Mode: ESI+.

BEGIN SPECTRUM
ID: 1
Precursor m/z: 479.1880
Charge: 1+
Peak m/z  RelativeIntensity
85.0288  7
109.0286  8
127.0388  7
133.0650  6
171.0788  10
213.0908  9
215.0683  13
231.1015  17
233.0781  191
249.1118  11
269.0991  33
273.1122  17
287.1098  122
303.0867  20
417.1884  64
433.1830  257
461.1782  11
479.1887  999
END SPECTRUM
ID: Likely formula C22H32O10 ([M+Na]+, ion C22H32NaO10+). Estimated probability 0.96. RT 351 s.
Peaks:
  215.0683: C11H12NaO3+
  231.1015: C14H15O3+
  233.0781: C11H14NaO4+
  249.1118: C14H17O4+
  269.0991: C11H18NaO6+
  273.1122: C16H17O4+
  287.1098: C11H20NaO7+
  417.1884: C21H30NaO7+ loss of CH2O3
  433.1830: C21H30NaO8+ loss of CH2O2
  461.1782: C22H30NaO9+ loss of H2O
  479.1887: C22H32NaO10+ precursor

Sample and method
Source: Tanacetum parthenium
MS platform: Orbitrap Fusion
Material: flower
Setting: botanical garden, adult live plants
Data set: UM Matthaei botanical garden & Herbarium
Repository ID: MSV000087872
